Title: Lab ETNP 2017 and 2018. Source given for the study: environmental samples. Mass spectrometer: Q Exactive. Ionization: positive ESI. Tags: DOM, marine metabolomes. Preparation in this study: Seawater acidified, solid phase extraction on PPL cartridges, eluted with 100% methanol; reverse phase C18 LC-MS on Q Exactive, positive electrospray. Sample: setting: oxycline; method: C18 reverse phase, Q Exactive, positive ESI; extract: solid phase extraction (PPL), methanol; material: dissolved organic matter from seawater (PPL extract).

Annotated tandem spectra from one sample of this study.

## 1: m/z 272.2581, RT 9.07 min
msms = [(254.2478,100.0,"C16H32NO+ (loss of H2O)"),(272.2585,33.4,"C16H34NO2+ (precursor)"),(100.0756,14.7,"C5H10NO+"),(86.0601,6.3,"C4H8NO+"),(195.1375,3.3)]
Identity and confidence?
Likely formula C16H33NO2 ([M+H]+, ion C16H34NO2+).
Structure candidates for C16H33NO2 [M+H]+, most likely first: CCCCCCCCCCCCN1CCOC(O)C1 (in silico): 0.11 | not listed: 0.89

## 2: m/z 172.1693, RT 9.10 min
msms = [(172.1695,100.0,"C10H22NO+ (precursor)"),(88.0757,18.3,"C4H10NO+ (loss of C6H12)"),(148.9770,15.6),(102.0913,9.5,"C5H12NO+ (loss of C5H10)"),(130.9665,5.3),(125.9610,3.7),(109.1012,3.6,"C8H13+ (loss of C2H9NO)"),(116.1068,3.5,"C6H14NO+ (loss of C4H8)"),(107.9503,2.5),(86.0601,1.4,"C4H8NO+ (loss of C6H14)"),(88.9526,1.4),(89.9397,1.3),(157.0972,1.1),(130.1227,1.0,"C7H16NO+ (loss of C3H6)")]
Best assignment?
Likely formula C10H21NO ([M+H]+, ion C10H22NO+).
Structure candidates for C10H21NO [M+H]+, most likely first: Decanamide, CCCCCCCCCC(N)=O: 0.12 | N,N-Dimethyloctanamide, CCCCCCCC(=O)N(C)C: 0.07 | not listed: 0.81

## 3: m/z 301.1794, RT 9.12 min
msms = [(301.1793,100.0,"C19H25O3+ (precursor)"),(133.1013,80.3,"C10H13+"),(283.1695,63.5,"C19H23O2+ (loss of H2O)"),(199.1116,53.7,"C14H15O+"),(227.1074,44.3,"C15H15O2+ (loss of C4H10O)"),(171.1171,44.2,"C13H15+"),(217.1227,35.1,"C14H17O2+ (loss of C5H8O)"),(255.1757,35.1),(143.0859,32.8,"C11H11+"),(161.0957,29.4,"C11H13O+"),(95.0856,29.4,"C7H11+"),(93.0699,28.6,"C7H9+"),(255.1373,27.6,"C17H19O2+ (loss of C2H6O)"),(119.0853,25.9,"C9H11+")]
What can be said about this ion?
Composition C19H25O3+; not identified further.

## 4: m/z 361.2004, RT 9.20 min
msms = [(361.1994,100.0,"C21H29O5+ (precursor)"),(343.1903,40.5,"C21H27O4+ (loss of H2O)"),(315.1953,34.4,"C20H27O3+ (loss of CH2O2)"),(325.1791,28.5,"C21H25O3+ (loss of 2 H2O)"),(157.1011,27.5,"C12H13+"),(297.1857,26.2,"C20H25O2+ (loss of CH2O2 + H2O)"),(119.0856,26.0,"C9H11+"),(95.0855,21.7,"C7H11+"),(283.1696,19.8,"C19H23O2+ (loss of C2H6O3)"),(145.1013,18.4,"C11H13+"),(171.1165,18.0,"C13H15+"),(301.1791,17.2,"C19H25O3+ (loss of C2H4O2)"),(133.1013,17.1,"C10H13+"),(81.0701,16.9,"C6H9+")]
Identity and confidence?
Composition C21H29O5+; not identified further.

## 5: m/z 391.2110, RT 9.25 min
msms = [(149.0233,100.0,"C8H5O3+"),(391.2101,13.0,"C22H31O6+ (precursor)"),(167.0338,11.3,"C8H7O4+"),(373.1989,6.3),(95.0855,3.7),(107.0856,3.3)]
Best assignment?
Composition C22H31O6+; not identified further.

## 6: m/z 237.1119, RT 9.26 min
msms = [(209.1172,100.0,"C12H17O3+ (loss of CO)"),(153.0546,22.6,"C8H9O3+ (loss of C5H8O)"),(111.0440,21.9,"C6H7O2+"),(191.1066,16.4,"C12H15O2+ (loss of CH2O2)"),(237.1106,12.1,"C13H17O4+ (precursor)"),(181.1221,10.2,"C11H17O2+ (loss of C2O2)"),(125.0598,8.1,"C7H9O2+"),(83.0493,6.5,"C5H7O+"),(163.1116,6.5,"C11H15O+ (loss of C2H2O3)"),(181.0496,6.0,"C9H9O4+ (loss of C4H8)"),(121.1014,3.9),(109.0285,3.7),(219.1014,3.6),(137.0960,3.2)]
What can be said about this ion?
Composition C13H17O4+; not identified further.

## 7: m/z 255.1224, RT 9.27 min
msms = [(209.1171,100.0,"C12H17O3+ (loss of CH2O2)"),(237.1119,31.2,"C13H17O4+ (loss of H2O)"),(153.0545,13.8,"C8H9O3+"),(111.0440,8.8,"C6H7O2+"),(191.1065,8.0,"C12H15O2+ (loss of CH2O2 + H2O)"),(237.1846,6.7),(181.1223,6.1,"C11H17O2+ (loss of C2H2O3)"),(109.1012,5.9,"C8H13+"),(191.1793,5.3),(181.0493,4.6,"C9H9O4+ (loss of C4H10O)"),(195.1378,4.2),(107.0854,3.8),(125.0597,3.2),(219.1745,3.0)]
What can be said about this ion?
Composition C13H19O5+; not identified further.

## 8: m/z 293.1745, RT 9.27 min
msms = [(237.1122,100.0,"C13H17O4+ (loss of C4H8)"),(209.1173,78.8,"C12H17O3+ (loss of C5H8O)"),(181.0495,29.8,"C9H9O4+"),(191.1066,23.0,"C12H15O2+"),(153.0546,16.0,"C8H9O3+"),(219.1013,12.4,"C13H15O3+ (loss of C4H10O)"),(293.1747,10.2,"C17H25O4+ (precursor)"),(111.0440,7.5,"C6H7O2+"),(247.1692,6.9,"C16H23O2+ (loss of CH2O2)"),(195.1016,6.8,"C11H15O3+ (loss of C6H10O)"),(109.1012,6.2,"C8H13+"),(265.1797,5.6,"C16H25O3+ (loss of CO)"),(181.1223,5.6,"C11H17O2+"),(275.1646,5.2,"C17H23O3+ (loss of H2O)")]
What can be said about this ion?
Composition C17H25O4+; not identified further.

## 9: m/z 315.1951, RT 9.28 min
msms = [(171.1168,100.0,"C13H15+"),(241.1224,83.0,"C16H17O2+ (loss of C4H10O)"),(315.1956,35.9,"C20H27O3+ (precursor)"),(185.1326,18.6,"C14H17+"),(269.1901,18.4,"C19H25O+ (loss of CH2O2)"),(213.1275,17.6,"C15H17O+"),(297.1850,17.6,"C20H25O2+ (loss of H2O)"),(137.0961,15.9,"C9H13O+"),(255.1746,15.9,"C18H23O+ (loss of C2H4O2)"),(109.1013,14.3,"C8H13+"),(199.1116,14.2,"C14H15O+"),(83.0492,13.0,"C5H7O+"),(159.1169,12.3,"C12H15+"),(157.1007,11.2,"C12H13+")]
Best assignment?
Composition C20H27O3+; not identified further.

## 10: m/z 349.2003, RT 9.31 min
msms = [(349.1993,100.0,"C20H29O5+ (precursor)"),(331.1902,60.5,"C20H27O4+ (loss of H2O)"),(285.1848,49.3,"C19H25O2+ (loss of CH2O2 + H2O)"),(313.1797,37.1,"C20H25O3+ (loss of 2 H2O)"),(109.1012,30.5,"C8H13+"),(303.1951,28.1,"C19H27O3+ (loss of CH2O2)"),(159.1168,27.3,"C12H15+"),(271.1694,26.7,"C18H23O2+ (loss of C2H6O3)"),(121.1011,25.9,"C9H13+"),(119.0858,23.7,"C9H11+"),(107.0854,22.2,"C8H11+"),(145.1012,21.1,"C11H13+"),(197.1320,20.8,"C15H17+"),(95.0855,20.1,"C7H11+")]
Annotation?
Likely formula C20H28O5 ([M+H]+, ion C20H29O5+).

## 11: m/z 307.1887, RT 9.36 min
msms = [(307.1896,100.0,"C18H27O4+ (precursor)"),(289.1800,47.2,"C18H25O3+ (loss of H2O)"),(261.1852,46.7,"C17H25O2+ (loss of CH2O2)"),(159.1169,27.0,"C12H15+"),(133.1010,25.4,"C10H13+"),(243.1746,23.9,"C17H23O+ (loss of CH2O2 + H2O)"),(247.1695,22.1,"C16H23O2+ (loss of C2H4O2)"),(229.1586,17.0,"C16H21O+ (loss of C2H6O3)"),(121.1007,16.5,"C9H13+"),(109.1011,16.0,"C8H13+"),(145.1012,15.3,"C11H13+"),(215.1792,15.0),(191.1061,14.9,"C12H15O2+"),(119.0856,14.8,"C9H11+")]
Identity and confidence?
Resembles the [M+H]+ spectrum of parthenolide (C=C1C(=O)OC2C1CCC(C)=CCCC1(C)OC21, m/z 249.1485); the precursor differs by +C3H6O. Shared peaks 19, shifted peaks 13. Likely C18H26O4, observed as [M+H]+. Treat the relationship as a lead only.

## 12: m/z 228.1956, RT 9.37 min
msms = [(95.0854,100.0,"C7H11+"),(175.1480,66.2,"C13H19+ (loss of 2 H2O + NH3)"),(109.1011,64.7,"C8H13+"),(81.0700,42.3,"C6H9+"),(83.0856,36.2,"C6H11+"),(193.1585,27.0,"C13H21O+ (loss of H2O + NH3)"),(97.1011,26.4,"C7H13+"),(133.1010,21.2,"C10H13+ (loss of C3H13NO2)"),(119.0855,18.0,"C9H11+"),(147.1167,12.8,"C11H15+ (loss of C2H11NO2)"),(93.0698,12.6,"C7H9+"),(228.1958,12.2,"C13H26NO2+ (precursor)"),(151.1480,10.9,"C11H19+ (loss of C2H7NO2)"),(111.0803,10.7,"C7H11O+")]
Which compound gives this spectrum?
Composition C13H26NO2+; not identified further. Likely class: Fatty Acyls.

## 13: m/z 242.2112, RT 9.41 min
msms = [(242.2116,100.0,"C14H28NO2+ (precursor)"),(95.0856,24.6,"C7H11+"),(210.1853,23.5,"C13H24NO+ (loss of CH4O)"),(109.1012,13.3,"C8H13+"),(175.1482,13.0,"C13H19+ (loss of CH9NO2)"),(81.0700,12.2,"C6H9+"),(225.1849,10.7,"C14H25O2+ (loss of NH3)"),(93.0700,7.8,"C7H9+"),(133.1011,7.1,"C10H13+"),(83.0856,7.0,"C6H11+"),(119.0858,6.8,"C9H11+"),(147.1168,6.5,"C11H15+ (loss of C3H13NO2)"),(105.0699,5.6,"C8H9+"),(107.0855,4.9,"C8H11+")]
Which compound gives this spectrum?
Composition C14H28NO2+; not identified further.

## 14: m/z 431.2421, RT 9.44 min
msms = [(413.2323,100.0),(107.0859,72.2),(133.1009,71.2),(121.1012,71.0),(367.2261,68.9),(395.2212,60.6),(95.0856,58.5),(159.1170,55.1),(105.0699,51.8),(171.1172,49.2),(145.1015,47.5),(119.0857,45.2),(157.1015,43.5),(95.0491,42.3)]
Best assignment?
No confident match or formula.

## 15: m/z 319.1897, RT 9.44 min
msms = [(319.1892,100.0,"C19H27O4+ (precursor)"),(273.1850,48.4,"C18H25O2+ (loss of CH2O2)"),(301.1799,48.2,"C19H25O3+ (loss of H2O)"),(283.1693,39.2,"C19H23O2+ (loss of 2 H2O)"),(197.1324,27.1,"C15H17+"),(223.1483,26.6,"C17H19+ (loss of C2H8O4)"),(171.1167,22.2,"C13H15+"),(145.1013,22.1,"C11H13+"),(255.1743,20.3,"C18H23O+ (loss of CH2O2 + H2O)"),(107.0855,20.2,"C8H11+"),(217.0783,17.5),(119.0854,17.2,"C9H11+"),(195.1166,17.0),(237.1634,15.8,"C18H21+ (loss of CH6O4)")]
What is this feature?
Composition C19H27O4+; not identified further.

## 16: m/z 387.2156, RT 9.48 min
msms = [(387.2146,100.0,"C23H31O5+ (precursor)"),(369.2054,34.4,"C23H29O4+ (loss of H2O)"),(323.2010,16.8,"C22H27O2+ (loss of CH2O2 + H2O)"),(115.0864,16.3),(145.1015,13.7,"C11H13+"),(119.0858,13.2,"C9H11+"),(107.0855,11.7,"C8H11+"),(95.0856,11.0,"C7H11+"),(341.2116,10.7,"C22H29O3+ (loss of CH2O2)"),(171.1167,10.3,"C13H15+"),(105.0699,9.8,"C8H9+"),(327.1949,9.7,"C21H27O3+ (loss of C2H4O2)"),(351.1950,9.7,"C23H27O3+ (loss of 2 H2O)"),(309.1847,9.6,"C21H25O2+ (loss of C2H6O3)")]
Which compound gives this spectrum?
Composition C23H31O5+; not identified further.

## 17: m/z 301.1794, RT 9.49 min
msms = [(301.1799,100.0,"C19H25O3+ (precursor)"),(283.1693,46.5,"C19H23O2+ (loss of H2O)"),(255.1740,27.1,"C18H23O+ (loss of CH2O2)"),(199.1116,23.5,"C14H15O+"),(171.1171,22.0,"C13H15+"),(145.1014,20.0,"C11H13+"),(107.0855,18.3,"C8H11+"),(159.1166,17.8,"C12H15+"),(241.1590,16.9,"C17H21O+ (loss of C2H4O2)"),(157.1014,14.9,"C12H13+"),(255.1391,14.1),(121.1008,13.7,"C9H13+"),(241.1225,13.6,"C16H17O2+ (loss of C3H8O)"),(213.1278,13.3,"C15H17O+ (loss of C4H8O2)")]
Annotation?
Composition C19H25O3+; not identified further. Possibly an in-source product of 15.

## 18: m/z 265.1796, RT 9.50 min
msms = [(247.1693,100.0,"C16H23O2+ (loss of H2O)"),(201.1637,27.8,"C15H21+ (loss of CH2O2 + H2O)"),(145.1012,27.6,"C11H13+"),(159.1168,26.4,"C12H15+"),(191.1066,17.5,"C12H15O2+ (loss of C4H10O)"),(205.1223,9.8,"C13H17O2+ (loss of C3H8O)"),(265.1800,7.7,"C16H25O3+ (precursor)"),(219.1743,6.3,"C15H23O+ (loss of CH2O2)"),(131.0855,5.2,"C10H11+"),(163.1117,4.6,"C11H15O+"),(119.0854,4.2,"C9H11+")]
Which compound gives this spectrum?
Composition C16H25O3+; not identified further.

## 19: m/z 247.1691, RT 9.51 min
msms = [(247.1693,100.0,"C16H23O2+ (precursor)"),(145.1012,67.1,"C11H13+"),(159.1168,58.0,"C12H15+ (loss of C4H8O2)"),(201.1637,53.8,"C15H21+ (loss of CH2O2)"),(191.1066,31.9,"C12H15O2+ (loss of C4H8)"),(205.1224,14.5,"C13H17O2+ (loss of C3H6)"),(131.0854,13.8,"C10H11+"),(219.1742,13.5,"C15H23O+ (loss of CO)"),(124.0869,13.4),(163.1117,10.1,"C11H15O+ (loss of C5H8O)"),(119.0853,9.7,"C9H11+"),(173.1328,8.4,"C13H17+ (loss of C3H6O2)"),(105.0698,7.6,"C8H9+"),(107.0857,7.5,"C8H11+")]
Identity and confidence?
Composition C16H23O2+; not identified further. Co-elutes with 18, which gives this ion as a fragment: possibly formed in the source.

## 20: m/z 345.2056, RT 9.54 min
msms = [(345.2048,100.0,"C21H29O4+ (precursor)"),(327.1956,34.5,"C21H27O3+ (loss of H2O)"),(171.1167,22.5,"C13H15+"),(299.2006,15.5,"C20H27O2+ (loss of CH2O2)"),(285.1850,14.8,"C19H25O2+ (loss of C2H4O2)"),(327.1587,14.6),(281.1902,13.5,"C20H25O+ (loss of CH2O2 + H2O)"),(309.1845,13.5,"C21H25O2+ (loss of 2 H2O)"),(83.0492,13.2,"C5H7O+"),(299.1648,12.6,"C19H23O3+ (loss of C2H6O)"),(159.1169,12.1,"C12H15+"),(119.0852,11.7,"C9H11+"),(197.1330,11.2,"C15H17+"),(281.1540,10.8,"C19H21O2+ (loss of C2H8O2)")]
Best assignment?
Composition C21H29O4+; not identified further.
